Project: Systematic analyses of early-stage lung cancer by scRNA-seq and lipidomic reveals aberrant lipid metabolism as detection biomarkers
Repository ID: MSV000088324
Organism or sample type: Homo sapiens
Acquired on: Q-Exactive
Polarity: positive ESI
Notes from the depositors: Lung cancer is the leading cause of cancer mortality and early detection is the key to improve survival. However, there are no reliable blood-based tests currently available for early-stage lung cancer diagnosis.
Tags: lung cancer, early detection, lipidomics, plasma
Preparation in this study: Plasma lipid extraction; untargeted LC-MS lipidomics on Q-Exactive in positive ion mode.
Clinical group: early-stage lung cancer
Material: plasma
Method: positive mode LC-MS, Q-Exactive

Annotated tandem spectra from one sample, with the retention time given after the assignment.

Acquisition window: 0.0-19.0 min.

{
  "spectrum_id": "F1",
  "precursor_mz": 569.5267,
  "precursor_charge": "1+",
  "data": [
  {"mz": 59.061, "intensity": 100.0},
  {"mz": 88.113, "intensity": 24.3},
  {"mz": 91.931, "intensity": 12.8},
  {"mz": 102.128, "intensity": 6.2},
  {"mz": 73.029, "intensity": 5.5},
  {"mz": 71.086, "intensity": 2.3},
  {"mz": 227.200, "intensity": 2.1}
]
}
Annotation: Composition C34H69N2O4+; not identified further. This ion alone may not settle the call. RT = 1118 s

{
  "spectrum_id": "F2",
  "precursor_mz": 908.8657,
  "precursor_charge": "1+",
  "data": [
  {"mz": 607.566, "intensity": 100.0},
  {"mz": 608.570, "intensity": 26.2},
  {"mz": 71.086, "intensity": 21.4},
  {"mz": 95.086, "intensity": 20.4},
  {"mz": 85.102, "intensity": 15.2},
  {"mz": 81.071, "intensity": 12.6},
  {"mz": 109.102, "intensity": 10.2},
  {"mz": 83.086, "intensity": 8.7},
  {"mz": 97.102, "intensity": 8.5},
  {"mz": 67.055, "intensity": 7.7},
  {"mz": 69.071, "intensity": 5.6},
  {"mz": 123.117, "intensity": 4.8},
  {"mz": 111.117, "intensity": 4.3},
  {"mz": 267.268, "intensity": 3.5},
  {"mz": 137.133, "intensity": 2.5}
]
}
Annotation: Fragments: 607.566 C39H75O4+, 95.086 C7H11+, 85.102 C6H13+, 71.086 C5H11+. [M+NH4]+ of TG 54:0, C57H110O6 (rule-based lipid annotation). RT = 1054 s

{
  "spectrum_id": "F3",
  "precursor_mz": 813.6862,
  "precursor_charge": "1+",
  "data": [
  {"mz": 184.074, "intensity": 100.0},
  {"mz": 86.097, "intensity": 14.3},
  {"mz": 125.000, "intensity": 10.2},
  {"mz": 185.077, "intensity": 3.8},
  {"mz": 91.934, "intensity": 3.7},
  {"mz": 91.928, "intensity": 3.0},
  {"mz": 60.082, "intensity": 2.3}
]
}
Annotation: sphingomyelin; SM 42:2;O2; C47H93N2O6P; [M+H]+. Only the total of carbons and double bonds is known. RT = 1073 s

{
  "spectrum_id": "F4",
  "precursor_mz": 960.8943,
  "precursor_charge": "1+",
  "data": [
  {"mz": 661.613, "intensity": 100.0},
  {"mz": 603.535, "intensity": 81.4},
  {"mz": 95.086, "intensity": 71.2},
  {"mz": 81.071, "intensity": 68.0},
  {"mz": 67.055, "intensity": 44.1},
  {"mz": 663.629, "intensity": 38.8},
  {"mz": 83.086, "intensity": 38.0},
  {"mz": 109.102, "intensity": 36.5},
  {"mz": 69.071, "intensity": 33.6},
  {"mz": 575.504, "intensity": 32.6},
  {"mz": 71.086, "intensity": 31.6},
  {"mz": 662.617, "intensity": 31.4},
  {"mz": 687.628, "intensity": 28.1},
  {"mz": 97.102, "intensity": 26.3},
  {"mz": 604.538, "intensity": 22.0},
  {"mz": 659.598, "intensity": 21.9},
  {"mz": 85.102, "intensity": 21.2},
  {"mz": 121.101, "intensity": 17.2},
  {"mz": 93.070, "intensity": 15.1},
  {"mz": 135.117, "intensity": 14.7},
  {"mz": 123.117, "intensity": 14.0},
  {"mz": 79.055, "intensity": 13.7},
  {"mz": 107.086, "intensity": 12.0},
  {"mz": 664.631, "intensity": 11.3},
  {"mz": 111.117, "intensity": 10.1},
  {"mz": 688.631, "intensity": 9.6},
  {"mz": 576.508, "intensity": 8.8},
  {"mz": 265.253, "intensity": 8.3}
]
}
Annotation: Fragment formulas: 661.613 C43H81O4+, 603.535 C39H71O4+, 95.086 C7H11+. Level 3: TG 58:2 | C61H114O6 | [M+NH4]+. RT = 1056 s

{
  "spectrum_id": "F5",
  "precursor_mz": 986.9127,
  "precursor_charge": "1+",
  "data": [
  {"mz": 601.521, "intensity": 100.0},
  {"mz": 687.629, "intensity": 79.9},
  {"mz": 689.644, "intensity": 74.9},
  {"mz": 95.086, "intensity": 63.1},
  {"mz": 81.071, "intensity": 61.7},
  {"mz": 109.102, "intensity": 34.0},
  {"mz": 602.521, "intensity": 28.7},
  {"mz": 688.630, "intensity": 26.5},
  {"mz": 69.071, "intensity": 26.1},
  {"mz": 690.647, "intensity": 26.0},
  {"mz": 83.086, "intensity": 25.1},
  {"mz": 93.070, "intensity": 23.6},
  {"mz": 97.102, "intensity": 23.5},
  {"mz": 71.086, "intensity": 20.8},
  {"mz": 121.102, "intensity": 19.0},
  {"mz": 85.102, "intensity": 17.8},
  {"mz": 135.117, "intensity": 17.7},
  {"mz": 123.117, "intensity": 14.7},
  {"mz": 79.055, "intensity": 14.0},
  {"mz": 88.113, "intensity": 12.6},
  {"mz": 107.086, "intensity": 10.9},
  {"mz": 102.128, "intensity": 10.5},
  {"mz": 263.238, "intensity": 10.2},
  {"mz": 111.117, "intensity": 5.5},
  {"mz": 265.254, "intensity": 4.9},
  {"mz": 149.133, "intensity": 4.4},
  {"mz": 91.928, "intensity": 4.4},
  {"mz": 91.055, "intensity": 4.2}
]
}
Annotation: Composition C63H120NO6+; not identified further. Likely class: Glycerolipids. RT = 1059 s

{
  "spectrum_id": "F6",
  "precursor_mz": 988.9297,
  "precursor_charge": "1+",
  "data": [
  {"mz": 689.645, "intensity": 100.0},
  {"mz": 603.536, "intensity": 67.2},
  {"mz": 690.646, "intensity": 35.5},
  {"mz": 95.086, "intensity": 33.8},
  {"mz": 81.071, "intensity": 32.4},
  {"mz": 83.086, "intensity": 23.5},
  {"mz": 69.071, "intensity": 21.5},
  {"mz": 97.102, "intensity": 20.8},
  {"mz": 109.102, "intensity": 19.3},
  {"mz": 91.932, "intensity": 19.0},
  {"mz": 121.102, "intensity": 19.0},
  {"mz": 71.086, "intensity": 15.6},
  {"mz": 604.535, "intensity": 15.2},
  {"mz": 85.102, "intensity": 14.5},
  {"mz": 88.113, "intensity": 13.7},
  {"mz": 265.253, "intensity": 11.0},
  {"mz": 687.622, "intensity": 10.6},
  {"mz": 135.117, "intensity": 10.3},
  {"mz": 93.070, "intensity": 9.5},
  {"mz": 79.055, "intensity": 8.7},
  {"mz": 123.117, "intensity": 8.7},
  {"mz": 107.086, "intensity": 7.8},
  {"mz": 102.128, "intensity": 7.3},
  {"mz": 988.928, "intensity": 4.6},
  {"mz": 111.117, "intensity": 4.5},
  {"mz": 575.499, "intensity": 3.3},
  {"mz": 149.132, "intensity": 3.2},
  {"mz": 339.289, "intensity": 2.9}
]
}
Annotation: Composition C63H122NO6+; not identified further. RT = 1068 s
